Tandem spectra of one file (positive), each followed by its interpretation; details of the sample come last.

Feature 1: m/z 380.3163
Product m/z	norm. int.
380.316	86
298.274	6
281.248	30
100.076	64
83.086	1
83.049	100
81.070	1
Composition C23H42NO3+; not identified further. Confidence 0.99. Retention 9.7 min.
Peak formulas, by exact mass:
83.049 C5H7O+
100.076 C5H10NO+
281.248 C18H33O2+
298.274 C18H36NO2+
380.316 C23H42NO3+ (precursor)

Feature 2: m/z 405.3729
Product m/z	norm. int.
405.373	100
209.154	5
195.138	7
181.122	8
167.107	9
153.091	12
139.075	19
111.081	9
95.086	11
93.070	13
The ion is best explained as C27H49O2+. Retention 10.7 min.
Peak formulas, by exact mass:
93.070 C7H9+
95.086 C7H11+
111.081 C7H11O+
139.075 C8H11O2+
153.091 C9H13O2+
167.107 C10H15O2+
181.122 C11H17O2+
195.138 C12H19O2+
209.154 C13H21O2+
405.373 C27H49O2+ (precursor)

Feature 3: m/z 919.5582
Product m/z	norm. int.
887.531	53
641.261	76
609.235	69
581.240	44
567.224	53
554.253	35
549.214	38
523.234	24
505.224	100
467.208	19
C55H75N4O8+; most likely C55H74N4O8 as [M+H]+. No structure assigned. Likely class: Tetrapyrroles and derivatives. Confidence 0.93. Retention 11.2 min.
Peak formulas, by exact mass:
549.214 C32H29N4O5+
567.224 C32H31N4O6+
581.240 C33H33N4O6+
609.235 C34H33N4O7+
641.261 C35H37N4O8+
887.531 C54H71N4O7+

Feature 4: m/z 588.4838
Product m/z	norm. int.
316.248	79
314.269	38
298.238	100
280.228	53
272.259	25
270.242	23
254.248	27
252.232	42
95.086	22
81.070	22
C33H66NO7+; most likely C33H65NO7 as [M+H]+. No structure assigned. Confidence 0.97. Retention 9.6 min.
Peak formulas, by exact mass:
81.070 C6H9+
95.086 C7H11+
252.232 C16H30NO+
254.248 C16H32NO+
270.242 C16H32NO2+
272.259 C16H34NO2+
280.228 C17H30NO2+
298.238 C17H32NO3+
314.269 C18H36NO3+
316.248 C17H34NO4+

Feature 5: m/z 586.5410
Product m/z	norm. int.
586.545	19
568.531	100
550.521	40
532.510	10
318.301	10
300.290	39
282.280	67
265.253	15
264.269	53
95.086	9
[M+H]+ of Cer 35:0;O4, C35H71NO5. Confidence 0.92. Retention 10.2 min.
Peak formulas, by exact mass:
95.086 C7H11+
264.269 C18H34N+
265.253 C18H33O+
282.280 C18H36NO+
300.290 C18H38NO2+
318.301 C18H40NO3+
532.510 C35H66NO2+
550.521 C35H68NO3+
568.531 C35H70NO4+
586.545 C35H72NO5+ (precursor)

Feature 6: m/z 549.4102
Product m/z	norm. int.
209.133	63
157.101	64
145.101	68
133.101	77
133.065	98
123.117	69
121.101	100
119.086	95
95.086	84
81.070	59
Ion formula probably C40H53O+. Confidence 0.76. Retention 9.7 min.
Peak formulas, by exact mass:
81.070 C6H9+
95.086 C7H11+
119.086 C9H11+
121.101 C9H13+
123.117 C9H15+
133.065 C9H9O+
133.101 C10H13+
145.101 C11H13+
157.101 C12H13+
209.133 C16H17+

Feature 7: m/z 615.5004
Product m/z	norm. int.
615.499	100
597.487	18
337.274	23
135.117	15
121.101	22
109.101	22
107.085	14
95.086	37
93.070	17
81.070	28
C39H67O5+; most likely C39H66O5 as [M+H]+. No structure assigned. Likely class: Glycerolipids. Confidence 0.94. Retention 9.3 min.
Peak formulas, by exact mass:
81.070 C6H9+
93.070 C7H9+
95.086 C7H11+
107.085 C8H11+
109.101 C8H13+
121.101 C9H13+
135.117 C10H15+
337.274 C21H37O3+
597.487 C39H65O4+
615.499 C39H67O5+ (precursor)

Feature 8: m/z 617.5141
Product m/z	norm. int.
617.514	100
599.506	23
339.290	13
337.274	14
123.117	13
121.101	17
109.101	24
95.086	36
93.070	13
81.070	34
Ion formula probably C39H69O5+. Confidence 0.70. Retention 9.9 min.
Peak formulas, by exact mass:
81.070 C6H9+
93.070 C7H9+
95.086 C7H11+
109.101 C8H13+
121.101 C9H13+
123.117 C9H15+
337.274 C21H37O3+
339.290 C21H39O3+
599.506 C39H67O4+
617.514 C39H69O5+ (precursor)

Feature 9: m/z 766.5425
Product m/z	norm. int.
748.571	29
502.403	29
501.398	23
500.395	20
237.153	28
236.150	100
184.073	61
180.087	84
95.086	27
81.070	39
Formula only (level 4): ion C43H77NO8P+; adduct uncertain. Retention 9.6 min.
Peak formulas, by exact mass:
81.070 C6H9+
95.086 C7H11+
180.087 C6H14NO5+
184.073 C5H15NO4P+
236.150 C10H22NO5+
502.403 C28H57NO4P+

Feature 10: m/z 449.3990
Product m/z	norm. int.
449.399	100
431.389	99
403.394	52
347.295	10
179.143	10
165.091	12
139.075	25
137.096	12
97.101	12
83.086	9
Composition C29H53O3+; not identified further. Confidence 0.91. Retention 9.5 min.
Peak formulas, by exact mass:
83.086 C6H11+
97.101 C7H13+
137.096 C9H13O+
139.075 C8H11O2+
165.091 C10H13O2+
179.143 C12H19O+
347.295 C23H39O2+
403.394 C28H51O+
431.389 C29H51O2+
449.399 C29H53O3+ (precursor)

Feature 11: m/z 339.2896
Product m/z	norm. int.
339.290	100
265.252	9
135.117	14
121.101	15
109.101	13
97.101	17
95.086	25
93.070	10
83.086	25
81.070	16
Composition C21H39O3+; not identified further. Confidence 1.00. Retention 11.9 min.
Peak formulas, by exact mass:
81.070 C6H9+
83.086 C6H11+
93.070 C7H9+
95.086 C7H11+
97.101 C7H13+
109.101 C8H13+
121.101 C9H13+
135.117 C10H15+
265.252 C18H33O+
339.290 C21H39O3+ (precursor)

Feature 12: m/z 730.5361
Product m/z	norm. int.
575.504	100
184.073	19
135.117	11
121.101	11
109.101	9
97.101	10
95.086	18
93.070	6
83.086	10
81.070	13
Composition C40H77NO8P+; not identified further. Likely class: Glycerophospholipids. Confidence 1.00. Retention 9.5 min.
Peak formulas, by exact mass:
81.070 C6H9+
83.086 C6H11+
93.070 C7H9+
95.086 C7H11+
97.101 C7H13+
109.101 C8H13+
121.101 C9H13+
135.117 C10H15+
184.073 C5H15NO4P+
575.504 C37H67O4+

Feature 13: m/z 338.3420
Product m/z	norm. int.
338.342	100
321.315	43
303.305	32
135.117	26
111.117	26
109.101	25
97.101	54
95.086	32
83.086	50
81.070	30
C22H44NO+; most likely C22H43NO as [M+H]+. No structure assigned. Likely class: Fatty Acyls. Confidence 0.97. Retention 9.1 min.
Peak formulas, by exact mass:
81.070 C6H9+
83.086 C6H11+
95.086 C7H11+
97.101 C7H13+
109.101 C8H13+
111.117 C8H15+
135.117 C10H15+
303.305 C22H39+
321.315 C22H41O+
338.342 C22H44NO+ (precursor)

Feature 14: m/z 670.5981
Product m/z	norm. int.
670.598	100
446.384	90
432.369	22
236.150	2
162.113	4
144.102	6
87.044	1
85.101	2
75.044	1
Ion formula probably C40H80NO6+. Confidence 0.89. Retention 9.6 min.
Peak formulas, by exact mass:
144.102 C7H14NO2+
162.113 C7H16NO3+
432.369 C24H50NO5+
446.384 C25H52NO5+
670.598 C40H80NO6+ (precursor)

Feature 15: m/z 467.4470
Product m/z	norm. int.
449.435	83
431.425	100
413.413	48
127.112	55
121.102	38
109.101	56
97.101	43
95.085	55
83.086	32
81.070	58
C30H59O3+; most likely C30H58O3 as [M+H]+. No structure assigned. Likely class: Fatty Acyls. Confidence 0.77. Retention 9.9 min.
Peak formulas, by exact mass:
81.070 C6H9+
83.086 C6H11+
95.085 C7H11+
97.101 C7H13+
109.101 C8H13+
121.102 C9H13+
127.112 C8H15O+
413.413 C30H53+
431.425 C30H55O+
449.435 C30H57O2+

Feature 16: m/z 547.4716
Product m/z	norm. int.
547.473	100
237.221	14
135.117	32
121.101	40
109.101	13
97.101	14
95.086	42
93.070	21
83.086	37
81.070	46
C35H63O4+; most likely C35H64O5 as [M+H-H2O]+. No structure assigned. Confidence 0.90. Retention 10.6 min.
Peak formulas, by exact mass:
81.070 C6H9+
83.086 C6H11+
93.070 C7H9+
95.086 C7H11+
97.101 C7H13+
109.101 C8H13+
121.101 C9H13+
135.117 C10H15+
237.221 C16H29O+
547.473 C35H63O4+ (precursor)

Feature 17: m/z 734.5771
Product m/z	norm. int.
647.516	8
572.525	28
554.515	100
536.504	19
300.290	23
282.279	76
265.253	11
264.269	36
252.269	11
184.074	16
C40H80NO10+; most likely C40H79NO10 as [M+H]+. No structure assigned. Likely class: Sphingolipids. Confidence 0.99. Retention 9.2 min.
Peak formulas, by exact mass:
184.074 C9H12O4+•
252.269 C17H34N+
264.269 C18H34N+
265.253 C18H33O+
282.279 C18H36NO+
300.290 C18H38NO2+
536.504 C34H66NO3+
554.515 C34H68NO4+
572.525 C34H70NO5+

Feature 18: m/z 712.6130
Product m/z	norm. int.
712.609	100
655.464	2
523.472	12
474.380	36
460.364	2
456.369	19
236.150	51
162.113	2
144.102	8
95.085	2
Ion formula probably C42H82NO7+. Retention 13.7 min.
Peak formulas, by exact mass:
95.085 C7H11+
144.102 C7H14NO2+
162.113 C7H16NO3+
236.150 C10H22NO5+
456.369 C26H50NO5+
460.364 C25H50NO6+
474.380 C26H52NO6+
523.472 C33H63O4+
712.609 C42H82NO7+ (precursor)

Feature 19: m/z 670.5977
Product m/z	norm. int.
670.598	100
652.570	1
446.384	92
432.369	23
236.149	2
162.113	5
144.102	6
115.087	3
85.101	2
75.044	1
Ion formula probably C40H80NO6+. Confidence 0.89. Retention 10.2 min.
Peak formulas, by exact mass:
144.102 C7H14NO2+
162.113 C7H16NO3+
432.369 C24H50NO5+
446.384 C25H52NO5+
670.598 C40H80NO6+ (precursor)

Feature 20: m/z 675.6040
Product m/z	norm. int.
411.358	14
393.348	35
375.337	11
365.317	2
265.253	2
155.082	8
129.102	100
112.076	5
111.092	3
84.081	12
Composition C42H79N2O4+; not identified further. Another ion of the same compound would help confirm this. Confidence 0.90. Retention 10.6 min.
Peak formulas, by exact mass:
84.081 C5H10N+
112.076 C6H10NO+
129.102 C6H13N2O+
155.082 C7H11N2O2+
375.337 C24H43N2O+
393.348 C24H45N2O2+
411.358 C24H47N2O3+

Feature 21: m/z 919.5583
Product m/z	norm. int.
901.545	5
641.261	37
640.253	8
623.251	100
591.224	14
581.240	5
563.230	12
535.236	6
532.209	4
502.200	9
C55H75N4O8+; most likely C55H74N4O8 as [M+H]+. No structure assigned. Likely class: Tetrapyrroles and derivatives. Confidence 0.91. Retention 10.4 min.
Peak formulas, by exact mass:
532.209 C29H30N3O7+
563.230 C33H31N4O5+
581.240 C33H33N4O6+
591.224 C34H31N4O6+
623.251 C35H35N4O7+
641.261 C35H37N4O8+
901.545 C55H73N4O7+

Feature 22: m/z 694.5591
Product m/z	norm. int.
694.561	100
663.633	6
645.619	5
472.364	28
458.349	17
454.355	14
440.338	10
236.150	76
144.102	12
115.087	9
Fragments are those of a DGTS or DGTA betaine lipid. Mass fits DGTS 31:2, C41H75NO7, as [M+H]+. Sum composition; the individual chains are not resolved. Retention 12.2 min.
Peak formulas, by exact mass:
144.102 C7H14NO2+
236.150 C10H22NO5+
440.338 C25H46NO5+
458.349 C25H48NO6+
472.364 C26H50NO6+
694.561 C41H76NO7+ (precursor)

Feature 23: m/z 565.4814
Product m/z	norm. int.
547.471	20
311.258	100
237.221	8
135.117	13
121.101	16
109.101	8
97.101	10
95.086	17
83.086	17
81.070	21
Composition C35H65O5+; not identified further. Confidence 0.97. Retention 10.6 min.
Peak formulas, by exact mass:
81.070 C6H9+
83.086 C6H11+
95.086 C7H11+
97.101 C7H13+
109.101 C8H13+
121.101 C9H13+
135.117 C10H15+
237.221 C16H29O+
311.258 C19H35O3+
547.471 C35H63O4+

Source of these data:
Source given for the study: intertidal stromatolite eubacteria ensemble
MS platform: Q Exactive
Preparation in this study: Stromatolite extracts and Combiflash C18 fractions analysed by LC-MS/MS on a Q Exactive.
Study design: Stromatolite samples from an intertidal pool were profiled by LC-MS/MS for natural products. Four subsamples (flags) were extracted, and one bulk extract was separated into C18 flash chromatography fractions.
Material: stromatolite
Setting: intertidal pool
Flag: 7
Data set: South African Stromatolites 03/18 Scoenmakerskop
